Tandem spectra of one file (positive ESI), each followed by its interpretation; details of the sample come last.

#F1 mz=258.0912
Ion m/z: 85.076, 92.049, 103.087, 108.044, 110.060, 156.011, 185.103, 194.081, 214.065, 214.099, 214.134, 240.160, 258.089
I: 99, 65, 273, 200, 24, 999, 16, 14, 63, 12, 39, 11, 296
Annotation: Likely formula C10H15N3O3S ([M+H]+, ion C10H16N3O3S+). Class: Benzene and substituted derivatives. It comes off at 2.0 min.
Fragment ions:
  85.076 = C4H9N2+
  92.049 = C6H6N+
  103.087 = C4H11N2O+
  108.044 = C6H6NO+
  156.011 = C6H6NO2S+
  214.065 = C8H12N3O2S+
  258.089 = C10H16N3O3S+ precursor

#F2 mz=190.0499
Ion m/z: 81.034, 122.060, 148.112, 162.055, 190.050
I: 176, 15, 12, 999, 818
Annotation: Likely formula C10H7NO3 ([M+H]+, ion C10H8NO3+). It comes off at 2.9 min.
Fragment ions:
  81.034 = C5H5O+
  162.055 = C9H8NO2+
  190.050 = C10H8NO3+ precursor
Structure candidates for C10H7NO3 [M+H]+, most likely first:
  Kynurenic acid, O=C(O)c1cc(=O)c2ccccc2[nH]1, p=0.43
  (8-hydroxyquinolin-2-yl) formate, O=COc1ccc2cccc(O)c2n1, p=0.05
  something else, p=0.52

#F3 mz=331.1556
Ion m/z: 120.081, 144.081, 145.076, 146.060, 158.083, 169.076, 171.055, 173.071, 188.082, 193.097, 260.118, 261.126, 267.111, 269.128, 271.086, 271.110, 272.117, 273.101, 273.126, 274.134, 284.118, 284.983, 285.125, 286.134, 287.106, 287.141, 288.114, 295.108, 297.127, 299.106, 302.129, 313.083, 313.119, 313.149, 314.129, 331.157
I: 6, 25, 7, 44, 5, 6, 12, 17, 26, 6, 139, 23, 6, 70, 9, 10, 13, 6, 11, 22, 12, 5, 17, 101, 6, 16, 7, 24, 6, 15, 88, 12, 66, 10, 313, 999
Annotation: Ion formula C20H19N4O+; adduct and structure open. It comes off at 3.0 min.
Fragment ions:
  144.081 = C10H10N+
  146.060 = C9H8NO+
  173.071 = C10H9N2O+
  188.082 = C10H10N3O+
  260.118 = C17H14N3+
  272.117 = C18H14N3+
  274.134 = C18H16N3+
  286.134 = C19H16N3+
  302.129 = C19H16N3O+
  314.129 = C20H16N3O+
  331.157 = C20H19N4O+ precursor

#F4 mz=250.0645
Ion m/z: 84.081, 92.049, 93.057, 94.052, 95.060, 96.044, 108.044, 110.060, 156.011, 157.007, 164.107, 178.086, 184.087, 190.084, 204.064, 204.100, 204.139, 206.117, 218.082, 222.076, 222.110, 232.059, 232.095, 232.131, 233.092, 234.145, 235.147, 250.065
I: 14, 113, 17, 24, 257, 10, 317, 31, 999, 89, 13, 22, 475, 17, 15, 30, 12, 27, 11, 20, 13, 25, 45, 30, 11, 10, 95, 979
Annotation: C11H11N3O2S, seen as [M+H]+. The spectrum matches Sulfapyridine, Nc1ccc(S(=O)(=O)Nc2ccccn2)cc1 (MSI level 2). (Benzenoids / Benzene and substituted derivatives). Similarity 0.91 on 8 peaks. It comes off at 3.3 min.
Fragment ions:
  92.049 = C6H6N+ from *c1ccc(N)cc1
  95.060 = C5H7N2+ from *Nc1ccccn1
  108.044 = C6H6NO+
  156.011 = C6H6NO2S+ from *S(=O)(=O)c1ccc(N)cc1
  157.007 = C5H5N2O2S+ from *S(=O)(=O)Nc1ccccn1
  184.087 = C11H10N3+
  250.065 = C11H12N3O2S+ precursor

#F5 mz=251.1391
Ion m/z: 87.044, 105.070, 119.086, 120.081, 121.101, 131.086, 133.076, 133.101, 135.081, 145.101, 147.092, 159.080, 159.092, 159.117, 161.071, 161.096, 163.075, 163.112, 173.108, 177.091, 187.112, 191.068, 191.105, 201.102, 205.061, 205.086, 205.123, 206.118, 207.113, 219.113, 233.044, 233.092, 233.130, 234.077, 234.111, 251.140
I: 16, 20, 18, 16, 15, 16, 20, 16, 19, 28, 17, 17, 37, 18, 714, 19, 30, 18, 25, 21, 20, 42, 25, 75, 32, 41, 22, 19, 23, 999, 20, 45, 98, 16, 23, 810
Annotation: Likely formula C13H18N2O3 ([M+H]+, ion C13H19N2O3+). It comes off at 3.7 min.
Fragment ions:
  161.071 = C9H9N2O+
  201.102 = C12H13N2O+
  205.086 = C12H13O3+
  219.113 = C12H15N2O2+
  251.140 = C13H19N2O3+ precursor

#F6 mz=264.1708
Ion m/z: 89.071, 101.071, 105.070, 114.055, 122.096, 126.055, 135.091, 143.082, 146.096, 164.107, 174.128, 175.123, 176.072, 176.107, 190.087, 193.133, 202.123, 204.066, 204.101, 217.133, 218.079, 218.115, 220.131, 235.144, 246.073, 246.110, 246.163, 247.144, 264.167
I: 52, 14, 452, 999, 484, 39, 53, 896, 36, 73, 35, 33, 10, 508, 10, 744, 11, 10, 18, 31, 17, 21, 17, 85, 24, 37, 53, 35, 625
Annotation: No annotation. It comes off at 3.7 min.

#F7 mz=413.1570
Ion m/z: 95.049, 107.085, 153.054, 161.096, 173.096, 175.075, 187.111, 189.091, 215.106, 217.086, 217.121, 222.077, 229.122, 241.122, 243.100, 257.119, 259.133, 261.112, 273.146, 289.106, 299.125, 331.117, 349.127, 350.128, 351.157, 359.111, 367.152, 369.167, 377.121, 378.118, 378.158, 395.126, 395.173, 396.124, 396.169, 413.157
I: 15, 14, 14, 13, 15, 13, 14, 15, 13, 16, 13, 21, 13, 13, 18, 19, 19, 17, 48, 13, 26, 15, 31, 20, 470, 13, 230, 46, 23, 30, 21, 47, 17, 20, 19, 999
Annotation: Likely formula C21H26O7 ([M+Na]+, ion C21H26NaO7+). It comes off at 3.7 min.
Fragment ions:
  273.146 = C15H22NaO3+
  299.125 = C16H20NaO4+
  349.127 = C18H21O7+
  351.157 = C20H24NaO4+
  367.152 = C20H24NaO5+
  369.167 = C20H26NaO5+
  413.157 = C21H26NaO7+ precursor

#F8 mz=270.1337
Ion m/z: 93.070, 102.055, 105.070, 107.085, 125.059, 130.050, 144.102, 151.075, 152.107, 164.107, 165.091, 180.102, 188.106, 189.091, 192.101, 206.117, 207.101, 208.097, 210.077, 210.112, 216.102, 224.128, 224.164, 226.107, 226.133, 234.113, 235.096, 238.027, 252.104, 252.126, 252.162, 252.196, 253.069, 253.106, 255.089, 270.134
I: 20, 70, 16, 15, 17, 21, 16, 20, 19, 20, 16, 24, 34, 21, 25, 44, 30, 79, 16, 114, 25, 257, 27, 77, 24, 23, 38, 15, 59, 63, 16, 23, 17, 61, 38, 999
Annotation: Ion formula C13H20NO5+; adduct and structure open. It comes off at 3.8 min.
Fragment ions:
  93.070 = C7H9+
  102.055 = C4H8NO2+
  105.070 = C8H9+
  107.085 = C8H11+
  125.059 = C7H9O2+
  130.050 = C5H8NO3+
  144.102 = C7H14NO2+
  151.075 = C9H11O2+
  152.107 = C9H14NO+
  164.107 = C10H14NO+
  165.091 = C10H13O2+
  180.102 = C10H14NO2+
  188.106 = C12H14NO+
  189.091 = C12H13O2+
  192.101 = C11H14NO2+
  206.117 = C12H16NO2+
  207.101 = C12H15O3+
  208.097 = C11H14NO3+
  210.077 = C10H12NO4+
  210.112 = C11H16NO3+
  216.102 = C13H14NO2+
  224.128 = C12H18NO3+
  226.107 = C11H16NO4+
  234.113 = C13H16NO3+
  235.096 = C13H15O4+
  270.134 = C13H20NO5+ precursor

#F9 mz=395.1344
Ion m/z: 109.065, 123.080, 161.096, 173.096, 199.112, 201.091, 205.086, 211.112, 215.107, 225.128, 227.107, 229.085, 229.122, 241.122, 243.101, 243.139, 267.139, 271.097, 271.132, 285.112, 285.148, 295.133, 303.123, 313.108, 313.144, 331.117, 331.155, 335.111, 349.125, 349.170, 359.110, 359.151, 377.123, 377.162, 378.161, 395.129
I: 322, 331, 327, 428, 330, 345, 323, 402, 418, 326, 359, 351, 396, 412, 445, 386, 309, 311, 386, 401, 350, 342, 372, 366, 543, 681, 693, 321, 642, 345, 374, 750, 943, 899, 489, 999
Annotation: Ion formula C19H23O9+; adduct and structure open. It comes off at 4.3 min.
Fragment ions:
  109.065 = C7H9O+
  123.080 = C8H11O+
  161.096 = C11H13O+
  173.096 = C12H13O+
  199.112 = C14H15O+
  201.091 = C13H13O2+
  205.086 = C12H13O3+
  211.112 = C15H15O+
  215.107 = C14H15O2+
  225.128 = C16H17O+
  227.107 = C15H15O2+
  229.085 = C14H13O3+
  229.122 = C15H17O2+
  241.122 = C16H17O2+
  243.101 = C15H15O3+
  243.139 = C16H19O2+
  271.097 = C16H15O4+
  285.112 = C17H17O4+
  303.123 = C17H19O5+
  313.108 = C18H17O5+
  331.117 = C18H19O6+
  377.123 = C19H21O8+

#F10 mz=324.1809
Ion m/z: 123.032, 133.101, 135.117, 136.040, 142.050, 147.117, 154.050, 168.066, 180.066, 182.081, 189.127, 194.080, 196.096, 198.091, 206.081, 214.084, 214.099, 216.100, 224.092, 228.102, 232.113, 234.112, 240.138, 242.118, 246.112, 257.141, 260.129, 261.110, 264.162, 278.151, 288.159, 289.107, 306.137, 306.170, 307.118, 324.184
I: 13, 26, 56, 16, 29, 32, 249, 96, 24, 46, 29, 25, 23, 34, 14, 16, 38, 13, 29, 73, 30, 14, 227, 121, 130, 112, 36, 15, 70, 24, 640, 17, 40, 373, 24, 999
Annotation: Unassigned. It comes off at 4.4 min.

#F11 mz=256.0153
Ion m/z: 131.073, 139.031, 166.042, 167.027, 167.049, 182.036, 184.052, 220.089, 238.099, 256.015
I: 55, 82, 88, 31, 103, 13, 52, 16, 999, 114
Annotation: Not annotated. It comes off at 4.7 min.

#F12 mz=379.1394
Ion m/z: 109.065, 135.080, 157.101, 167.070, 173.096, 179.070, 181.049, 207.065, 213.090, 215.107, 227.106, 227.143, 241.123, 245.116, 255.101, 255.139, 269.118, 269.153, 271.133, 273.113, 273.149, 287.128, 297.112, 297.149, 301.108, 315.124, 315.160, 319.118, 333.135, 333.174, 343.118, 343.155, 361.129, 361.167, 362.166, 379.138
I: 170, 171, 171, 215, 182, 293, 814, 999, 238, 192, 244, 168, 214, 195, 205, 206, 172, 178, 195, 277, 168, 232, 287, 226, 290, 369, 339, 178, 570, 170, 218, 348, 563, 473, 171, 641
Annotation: Ion formula C19H23O8+; adduct and structure open. It comes off at 4.8 min.
Fragment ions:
  109.065 = C7H9O+
  135.080 = C9H11O+
  157.101 = C12H13+
  167.070 = C9H11O3+
  173.096 = C12H13O+
  179.070 = C10H11O3+
  181.049 = C9H9O4+
  207.065 = C11H11O4+
  213.090 = C14H13O2+
  215.107 = C14H15O2+
  227.106 = C15H15O2+
  227.143 = C16H19O+
  241.123 = C16H17O2+
  245.116 = C15H17O3+
  255.101 = C16H15O3+
  269.118 = C17H17O3+
  271.133 = C17H19O3+
  273.113 = C16H17O4+
  273.149 = C17H21O3+
  287.128 = C17H19O4+
  297.112 = C18H17O4+
  301.108 = C17H17O5+
  315.124 = C18H19O5+
  319.118 = C17H19O6+
  343.118 = C19H19O6+
  361.129 = C19H21O7+
  379.138 = C19H23O8+ precursor

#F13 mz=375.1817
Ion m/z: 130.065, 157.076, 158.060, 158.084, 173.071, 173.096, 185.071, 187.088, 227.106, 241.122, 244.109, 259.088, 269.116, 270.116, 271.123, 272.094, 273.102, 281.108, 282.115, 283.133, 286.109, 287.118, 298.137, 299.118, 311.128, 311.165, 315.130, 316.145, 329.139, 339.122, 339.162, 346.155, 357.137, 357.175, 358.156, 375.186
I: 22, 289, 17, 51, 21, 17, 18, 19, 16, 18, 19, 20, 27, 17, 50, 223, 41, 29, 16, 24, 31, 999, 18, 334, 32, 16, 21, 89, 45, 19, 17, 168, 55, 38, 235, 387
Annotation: Ion formula C22H23N4O2+; adduct and structure open. It comes off at 5.0 min.
Fragment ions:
  157.076 = C10H9N2+
  271.123 = C19H15N2+
  272.094 = C18H12N2O+•
  273.102 = C18H13N2O+
  287.118 = C19H15N2O+
  299.118 = C20H15N2O+
  316.145 = C20H18N3O+
  346.155 = C21H20N3O2+
  358.156 = C22H20N3O2+
  375.186 = C22H23N4O2+ precursor

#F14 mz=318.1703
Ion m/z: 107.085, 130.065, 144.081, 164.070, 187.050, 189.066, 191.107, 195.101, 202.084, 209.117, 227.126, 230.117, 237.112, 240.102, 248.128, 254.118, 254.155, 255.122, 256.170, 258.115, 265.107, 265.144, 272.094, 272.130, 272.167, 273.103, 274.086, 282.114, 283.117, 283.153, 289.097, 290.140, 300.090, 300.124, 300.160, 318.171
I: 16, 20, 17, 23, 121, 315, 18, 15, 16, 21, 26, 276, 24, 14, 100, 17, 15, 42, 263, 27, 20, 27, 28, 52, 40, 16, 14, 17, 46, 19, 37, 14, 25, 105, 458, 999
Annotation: Ion formula C18H24NO4+; adduct and structure open. It comes off at 5.1 min.
Fragment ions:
  130.065 = C9H8N+
  164.070 = C9H10NO2+
  209.117 = C12H17O3+
  230.117 = C14H16NO2+
  237.112 = C13H17O4+
  248.128 = C14H18NO3+
  256.170 = C17H22NO+
  265.144 = C15H21O4+
  300.160 = C18H22NO3+
  318.171 = C18H24NO4+ precursor

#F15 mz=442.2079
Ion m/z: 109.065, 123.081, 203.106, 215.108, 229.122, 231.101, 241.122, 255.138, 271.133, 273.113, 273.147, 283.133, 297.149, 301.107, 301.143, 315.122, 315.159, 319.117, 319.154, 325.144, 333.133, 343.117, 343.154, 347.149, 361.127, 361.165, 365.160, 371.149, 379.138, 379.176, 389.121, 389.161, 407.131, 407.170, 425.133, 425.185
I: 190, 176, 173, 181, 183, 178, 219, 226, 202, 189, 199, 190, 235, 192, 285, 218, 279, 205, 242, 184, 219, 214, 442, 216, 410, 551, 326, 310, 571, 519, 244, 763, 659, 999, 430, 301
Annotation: Likely formula C21H28O9 ([M+NH4]+, ion C21H32NO9+). It comes off at 5.1 min.
Fragment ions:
  109.065 = C7H9O+
  123.081 = C8H11O+
  203.106 = C13H15O2+
  229.122 = C15H17O2+
  231.101 = C14H15O3+
  241.122 = C16H17O2+
  283.133 = C18H19O3+
  297.149 = C19H21O3+
  301.143 = C18H21O4+
  315.122 = C18H19O5+
  315.159 = C19H23O4+
  319.154 = C18H23O5+
  325.144 = C20H21O4+
  333.133 = C18H21O6+
  343.117 = C19H19O6+
  343.154 = C20H23O5+
  347.149 = C19H23O6+
  361.127 = C19H21O7+
  361.165 = C20H25O6+
  365.160 = C19H25O7+
  371.149 = C21H23O6+
  379.138 = C19H23O8+
  407.170 = C21H27O8+

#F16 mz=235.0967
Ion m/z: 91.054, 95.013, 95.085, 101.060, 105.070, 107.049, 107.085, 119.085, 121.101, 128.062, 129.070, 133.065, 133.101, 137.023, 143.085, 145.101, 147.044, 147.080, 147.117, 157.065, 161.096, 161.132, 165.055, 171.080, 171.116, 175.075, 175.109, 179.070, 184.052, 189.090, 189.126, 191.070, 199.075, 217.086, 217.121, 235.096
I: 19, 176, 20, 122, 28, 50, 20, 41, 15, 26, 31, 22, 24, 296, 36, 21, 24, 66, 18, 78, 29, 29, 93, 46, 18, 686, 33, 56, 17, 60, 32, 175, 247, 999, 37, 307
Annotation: Ion formula C13H15O4+; adduct and structure open. It comes off at 5.1 min.
Fragment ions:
  95.013 = C5H3O2+
  101.060 = C5H9O2+
  107.049 = C7H7O+
  119.085 = C9H11+
  137.023 = C7H5O3+
  147.080 = C10H11O+
  157.065 = C11H9O+
  165.055 = C9H9O3+
  171.080 = C12H11O+
  175.075 = C11H11O2+
  179.070 = C10H11O3+
  189.090 = C12H13O2+
  191.070 = C11H11O3+
  199.075 = C13H11O2+
  217.086 = C13H13O3+
  235.096 = C13H15O4+ precursor

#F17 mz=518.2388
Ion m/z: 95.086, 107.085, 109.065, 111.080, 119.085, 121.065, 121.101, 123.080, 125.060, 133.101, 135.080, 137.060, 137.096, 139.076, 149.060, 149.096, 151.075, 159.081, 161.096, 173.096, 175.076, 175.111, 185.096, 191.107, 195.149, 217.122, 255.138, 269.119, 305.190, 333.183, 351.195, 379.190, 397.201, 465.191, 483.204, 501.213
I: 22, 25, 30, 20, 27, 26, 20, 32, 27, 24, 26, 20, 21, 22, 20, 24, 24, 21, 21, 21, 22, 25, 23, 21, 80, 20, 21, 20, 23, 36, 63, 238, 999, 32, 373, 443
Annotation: Likely formula C27H32O9 ([M+NH4]+, ion C27H36NO9+). It comes off at 5.8 min.
Fragment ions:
  351.195 = C23H27O3+
  379.190 = C24H27O4+
  397.201 = C24H29O5+
  501.213 = C27H33O9+

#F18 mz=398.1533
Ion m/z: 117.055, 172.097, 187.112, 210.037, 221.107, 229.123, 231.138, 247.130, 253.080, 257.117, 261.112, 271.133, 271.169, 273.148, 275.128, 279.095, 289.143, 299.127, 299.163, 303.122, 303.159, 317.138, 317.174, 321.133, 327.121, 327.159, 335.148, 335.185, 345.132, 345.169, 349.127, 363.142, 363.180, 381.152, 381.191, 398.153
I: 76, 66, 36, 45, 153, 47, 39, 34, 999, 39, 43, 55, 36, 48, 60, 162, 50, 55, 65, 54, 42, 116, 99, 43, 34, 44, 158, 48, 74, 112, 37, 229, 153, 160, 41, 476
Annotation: Likely formula C21H23N3O3S ([M+H]+, ion C21H24N3O3S+). Class: Benzothiazepines. It comes off at 5.9 min.
Fragment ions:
  117.055 = C5H9O3+
  172.097 = C8H14NO3+
  210.037 = C13H8NS+
  221.107 = C15H13N2+
  229.123 = C15H17O2+
  253.080 = C15H13N2S+
  271.133 = C17H19O3+
  273.148 = C17H21O3+
  279.095 = C17H15N2S+
  299.163 = C19H23O3+
  398.153 = C21H24N3O3S+ precursor
Structure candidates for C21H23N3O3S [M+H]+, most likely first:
  O=C(O)COCCN1CCN(C2=Nc3ccccc3Sc3ccccc32)CC1, p=0.47
  something else, p=0.53

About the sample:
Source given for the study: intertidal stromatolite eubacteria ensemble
Acquired on: Q Exactive
Preparation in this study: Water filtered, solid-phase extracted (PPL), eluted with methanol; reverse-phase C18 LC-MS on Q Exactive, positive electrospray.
Site: S1
Method: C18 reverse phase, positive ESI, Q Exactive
Material: pool water (dissolved organic matter)
Setting: stromatolite barrage pool
Project: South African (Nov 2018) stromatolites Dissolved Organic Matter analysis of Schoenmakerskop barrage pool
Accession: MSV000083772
